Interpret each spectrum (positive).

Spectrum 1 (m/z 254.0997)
strong (>30%): 172.0969 [C8H14NO3+ (C2H3NaO2 lost)]
medium (5-30%): 254.0988 [C10H17NNaO5+ (precursor)] 173.0988 186.1107 194.0786 [C8H13NNaO3+ (C2H4O2 lost)]
Which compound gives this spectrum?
Likely formula C10H17NO5 ([M+Na]+, ion C10H17NNaO5+). Observed at 10.0 min.
Chance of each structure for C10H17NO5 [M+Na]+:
2-[acetyl(2-acetyloxyethyl)amino]ethyl acetate, CC(=O)OCCN(CCOC(C)=O)C(C)=O 0.42
(2-acetamido-3-acetyloxybutyl) acetate, CC(=O)NC(COC(C)=O)C(C)OC(C)=O 0.04
CC(=O)OCC(COC(C)=O)N(C)C(C)=O (in silico) 0.03
other 0.51

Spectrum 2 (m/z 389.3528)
strong (>30%): 389.3521 [C25H45N2O+ (precursor)]
medium (5-30%): 117.1023 [C5H13N2O+] 100.0750 [C5H10NO+] 149.1319 [C11H17+] 107.0849 [C8H11+] 121.0995
weak (<5%): 95.0841 163.1487 [C12H19+] 109.1027 273.2532
Identity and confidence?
Ion formula C25H45N2O+; adduct and structure open. Observed at 3.8 min.

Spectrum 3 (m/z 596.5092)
strong (>30%): 596.5113 [C32H70NO8+ (precursor)] 579.4835 [C32H67O8+ (NH3 lost)] 580.4878
medium (5-30%): 327.1981 177.1139 385.3638 341.3444 577.5693 581.4938 133.0853
What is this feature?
Likely formula C32H66O8 ([M+NH4]+, ion C32H70NO8+). Observed at 10.1 min.
Chance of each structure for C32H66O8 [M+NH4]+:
CCCCCCCCCCCCCCCCCCOCCOCCOCCOCCOCCOCCOCCO 0.46
other 0.54

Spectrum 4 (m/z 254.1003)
strong (>30%): 172.0970 [C8H14NO3+ (C2H3NaO2 lost)]
medium (5-30%): 254.1008 [C10H17NNaO5+ (precursor)] 173.1006 194.0781 [C8H13NNaO3+ (C2H4O2 lost)]
weak (<5%): 186.1122 [C9H16NO3+ (CHNaO2 lost)] 195.0809 112.0774
Identity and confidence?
Likely formula C10H17NO5 ([M+Na]+, ion C10H17NNaO5+). Observed at 12.1 min.
Chance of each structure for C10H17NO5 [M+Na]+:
2-[acetyl(2-acetyloxyethyl)amino]ethyl acetate, CC(=O)OCCN(CCOC(C)=O)C(C)=O 0.42
(2-acetamido-3-acetyloxybutyl) acetate, CC(=O)NC(COC(C)=O)C(C)OC(C)=O 0.04
CC(=O)OCC(COC(C)=O)N(C)C(C)=O (in silico) 0.03
other 0.51

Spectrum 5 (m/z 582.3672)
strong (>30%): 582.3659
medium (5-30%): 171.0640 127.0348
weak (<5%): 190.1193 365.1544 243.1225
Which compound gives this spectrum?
Unknown. Observed at 5.4 min.

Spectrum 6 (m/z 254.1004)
strong (>30%): 172.0971 [C8H14NO3+ (C2H3NaO2 lost)]
medium (5-30%): 254.0997 [C10H17NNaO5+ (precursor)] 173.0984 194.0779 [C8H13NNaO3+ (C2H4O2 lost)]
weak (<5%): 186.1112 112.0743
Best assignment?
Likely formula C10H17NO5 ([M+Na]+, ion C10H17NNaO5+). Likely class: Carboxylic acids and derivatives. Observed at 10.0 min.
Chance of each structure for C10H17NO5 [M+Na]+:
2-[acetyl(2-acetyloxyethyl)amino]ethyl acetate, CC(=O)OCCN(CCOC(C)=O)C(C)=O 0.42
(2-acetamido-3-acetyloxybutyl) acetate, CC(=O)NC(COC(C)=O)C(C)OC(C)=O 0.04
CC(=O)OCC(COC(C)=O)N(C)C(C)=O (in silico) 0.03
other 0.51

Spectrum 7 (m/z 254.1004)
strong (>30%): 172.0966 [C8H14NO3+ (C2H3NaO2 lost)] 254.1000 [C10H17NNaO5+ (precursor)]
medium (5-30%): 173.1009
weak (<5%): 186.1160 101.0577 194.0805
Annotation?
Likely formula C10H17NO5 ([M+Na]+, ion C10H17NNaO5+). Observed at 11.6 min.
Chance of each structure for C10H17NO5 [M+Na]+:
2-[acetyl(2-acetyloxyethyl)amino]ethyl acetate, CC(=O)OCCN(CCOC(C)=O)C(C)=O 0.42
(2-acetamido-3-acetyloxybutyl) acetate, CC(=O)NC(COC(C)=O)C(C)OC(C)=O 0.04
CC(=O)OCC(COC(C)=O)N(C)C(C)=O (in silico) 0.03
other 0.51

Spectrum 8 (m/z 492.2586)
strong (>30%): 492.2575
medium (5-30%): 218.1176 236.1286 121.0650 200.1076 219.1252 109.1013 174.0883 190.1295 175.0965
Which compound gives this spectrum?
Unassigned. Observed at 3.4 min.

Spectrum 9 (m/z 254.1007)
strong (>30%): 172.0971 [C8H14NO3+ (C2H3NaO2 lost)]
medium (5-30%): 254.0987 [C10H17NNaO5+ (precursor)] 173.1006 194.0783 [C8H13NNaO3+ (C2H4O2 lost)]
Annotation?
Likely formula C10H17NO5 ([M+Na]+, ion C10H17NNaO5+). Observed at 12.1 min.
Chance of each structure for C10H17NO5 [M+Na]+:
2-[acetyl(2-acetyloxyethyl)amino]ethyl acetate, CC(=O)OCCN(CCOC(C)=O)C(C)=O 0.42
(2-acetamido-3-acetyloxybutyl) acetate, CC(=O)NC(COC(C)=O)C(C)OC(C)=O 0.04
CC(=O)OCC(COC(C)=O)N(C)C(C)=O (in silico) 0.03
other 0.51

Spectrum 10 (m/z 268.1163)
strong (>30%): 186.1121 [C9H16NO3+ (C2H3NaO2 lost)] 268.1160 [C11H19NNaO5+ (precursor)] 172.0969 [C8H14NO3+ (C3H5NaO2 lost)]
medium (5-30%): 187.1190 101.0611 194.0820 [C10H12NO3+ (CH7NaO2 lost)] 200.1292 [C10H18NO3+ (CHNaO2 lost)]
weak (<5%): 173.1004
Best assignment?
Likely formula C11H19NO5 ([M+Na]+, ion C11H19NNaO5+). Observed at 12.1 min.
Chance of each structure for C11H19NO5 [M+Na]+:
CCC(=O)OCCN(CCOC(C)=O)C(C)=O (in silico) 0.11
2-[formyl(2-propanoyloxyethyl)amino]ethyl propanoate, CCC(=O)OCCN(C=O)CCOC(=O)CC 0.09
other 0.80

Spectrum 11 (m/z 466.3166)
strong (>30%): 412.2838 [C26H38NO3+ (3 H2O lost)] 430.2928 [C26H40NO4+ (2 H2O lost)]
medium (5-30%): 337.2527 [C24H33O+] 413.2871 209.1309 [C16H17+] 431.2987 448.3055 [C26H42NO5+ (H2O lost)] 227.1428 [C16H19O+] 213.1629 [C16H21+] 199.1490 [C15H19+]
Identity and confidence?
Neutral formula C26H43NO6 ([M+H]+); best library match glycocholic acid, SMILES CC(CCC(O)=NCC(=O)O)C1CCC2C3C(O)CC4CC(O)CCC4(C)C3CC(O)C12C. Observed at 3.0 min.

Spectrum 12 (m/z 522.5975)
strong (>30%): 522.5968 [C36H76N+ (precursor)]
medium (5-30%): 270.3162 [C18H40N+]
weak (<5%): 254.2915 520.5735 254.0999 503.3306
What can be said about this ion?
Ion formula C36H76N+; adduct and structure open. Observed at 10.5 min.

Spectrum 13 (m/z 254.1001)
strong (>30%): 172.0969 [C8H14NO3+ (C2H3NaO2 lost)]
medium (5-30%): 254.0988 [C10H17NNaO5+ (precursor)] 186.1121 [C9H16NO3+ (CHNaO2 lost)] 173.1005 194.0778 [C8H13NNaO3+ (C2H4O2 lost)]
weak (<5%): 112.0746 [C6H10NO+] 101.0587 [C5H9O2+] 252.1289 158.0988
What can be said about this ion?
Likely formula C10H17NO5 ([M+Na]+, ion C10H17NNaO5+). Observed at 10.5 min.
Chance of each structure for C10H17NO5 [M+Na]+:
2-[acetyl(2-acetyloxyethyl)amino]ethyl acetate, CC(=O)OCCN(CCOC(C)=O)C(C)=O 0.42
(2-acetamido-3-acetyloxybutyl) acetate, CC(=O)NC(COC(C)=O)C(C)OC(C)=O 0.04
CC(=O)OCC(COC(C)=O)N(C)C(C)=O (in silico) 0.03
other 0.51

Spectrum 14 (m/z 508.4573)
strong (>30%): 491.4326 [C28H59O6+ (NH3 lost)]
medium (5-30%): 492.4355 239.1499 [C10H23O6+] 177.1113 508.4552 [C28H62NO6+ (precursor)] 133.0856 493.4324
weak (<5%): 385.3728 240.1557
Best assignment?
Likely formula C28H58O6 ([M+NH4]+, ion C28H62NO6+). Observed at 10.2 min.
Chance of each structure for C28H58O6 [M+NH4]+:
2-[2-[2-[2-(2-octadecoxyethoxy)ethoxy]ethoxy]ethoxy]ethanol, CCCCCCCCCCCCCCCCCCOCCOCCOCCOCCOCCO 0.44
other 0.56

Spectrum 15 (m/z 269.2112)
strong (>30%): 155.1069 [C9H15O2+] 223.2054 [C15H27O+ (CH2O2 lost)]
medium (5-30%): 141.1267 [C9H17O+] 251.1995 [C16H27O2+ (H2O lost)] 156.1093 224.2098 233.1926 121.0999
weak (<5%): 205.1942 [C15H25+ (CH2O2 + H2O lost)] 113.0950 [C7H13O+]
Best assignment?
Ion formula C16H29O3+; adduct and structure open. Observed at 4.8 min.

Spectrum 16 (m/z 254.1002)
strong (>30%): 172.0969 [C8H14NO3+ (C2H3NaO2 lost)]
medium (5-30%): 254.1014 [C10H17NNaO5+ (precursor)] 173.0995 194.0768 186.1123 [C9H16NO3+ (CHNaO2 lost)] 195.0850
What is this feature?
Likely formula C10H17NO5 ([M+Na]+, ion C10H17NNaO5+). Observed at 8.9 min.
Chance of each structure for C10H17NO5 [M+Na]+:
2-[acetyl(2-acetyloxyethyl)amino]ethyl acetate, CC(=O)OCCN(CCOC(C)=O)C(C)=O 0.42
(2-acetamido-3-acetyloxybutyl) acetate, CC(=O)NC(COC(C)=O)C(C)OC(C)=O 0.04
CC(=O)OCC(COC(C)=O)N(C)C(C)=O (in silico) 0.03
other 0.51

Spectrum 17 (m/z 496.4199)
strong (>30%): 283.1753 [C12H27O7+]
medium (5-30%): 284.1770 177.1103 496.4196 [C26H58NO7+ (precursor)] 133.0855 239.1506 195.1210 371.2415 186.1135 [C9H16NO3+]
weak (<5%): 178.1119
Annotation?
Likely formula C26H54O7 ([M+NH4]+, ion C26H58NO7+). Observed at 7.7 min.
Chance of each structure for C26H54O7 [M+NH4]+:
3,6,9,12,15,18-Hexaoxadotriacontan-1-ol, CCCCCCCCCCCCCCOCCOCCOCCOCCOCCOCCO 0.28
CCCCCCCCCCCCC(C)OCCOCCOCCOCCOCCOCCO (in silico) 0.05
other 0.67

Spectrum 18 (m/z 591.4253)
strong (>30%): 411.3627 [C29H47O+] 412.3667
medium (5-30%): 591.4272 [C35H59O7+ (precursor)] 589.4296 429.3703 [C29H49O2+] 413.3687
weak (<5%): 430.3794 157.1037 159.1174 271.2105
Identity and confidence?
Likely formula C35H58O7 ([M+H]+, ion C35H59O7+). Observed at 7.7 min.
Chance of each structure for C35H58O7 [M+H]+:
CCC(CCC(C)C1CCC2C3C(=O)C=C4CC(OC5OC(CO)C(O)C(O)C5O)CCC4(C)C3CCC12C)C(C)C 0.47
other 0.53

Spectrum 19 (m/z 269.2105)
strong (>30%): 155.1067 [C9H15O2+] 223.2062 [C15H27O+ (CH2O2 lost)]
medium (5-30%): 141.1269 [C9H17O+] 156.1094 224.2082 251.2005 [C16H27O2+ (H2O lost)] 142.1295
weak (<5%): 205.1939 [C15H25+ (CH2O2 + H2O lost)] 122.1046 113.0961
What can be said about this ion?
Ion formula C16H29O3+; adduct and structure open. Observed at 4.8 min.

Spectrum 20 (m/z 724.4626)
strong (>30%): 149.0589 [C9H9O2+] 724.4620 [C39H66NO11+ (precursor)]
medium (5-30%): 150.0638 105.0327 [C7H5O+] 233.1881 277.2242
weak (<5%): 165.0894 321.2484 413.2124 367.2021
What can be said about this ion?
Likely formula C39H62O11 ([M+NH4]+, ion C39H66NO11+). Observed at 7.9 min.
Chance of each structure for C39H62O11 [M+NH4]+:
CCCCCCCCc1ccc(OCCOCCOCCOCCOCCOCCOCCOCCOCCOC(=O)c2ccccc2)cc1 0.43
CC(C)(C)CC(C)(C)c1ccc(OCCOCCOCCOCCOCCOCCOCCOCCOCCOC(=O)c2ccccc2)cc1 (in silico) 0.08
other 0.49

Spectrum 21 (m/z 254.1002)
strong (>30%): 172.0960 [C8H14NO3+ (C2H3NaO2 lost)]
medium (5-30%): 254.1002 [C10H17NNaO5+ (precursor)] 194.0786 [C8H13NNaO3+ (C2H4O2 lost)] 173.0977 238.2508 186.1113 [C9H16NO3+ (CHNaO2 lost)]
Annotation?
Likely formula C10H17NO5 ([M+Na]+, ion C10H17NNaO5+). Observed at 9.2 min.
Chance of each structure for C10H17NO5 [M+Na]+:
2-[acetyl(2-acetyloxyethyl)amino]ethyl acetate, CC(=O)OCCN(CCOC(C)=O)C(C)=O 0.42
(2-acetamido-3-acetyloxybutyl) acetate, CC(=O)NC(COC(C)=O)C(C)OC(C)=O 0.04
CC(=O)OCC(COC(C)=O)N(C)C(C)=O (in silico) 0.03
other 0.51

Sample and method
Source: Cyanobacteria
Acquired on: maXis
Study design: A library of fractions from cyanobacterial collections was profiled by LC-MS/MS for natural product discovery on plates 32, 33 and 34. Runs are fractions of different collections plus solvent blanks; no experimental groups are compared.
Project: Cyanobacteria Plate 32 33 34
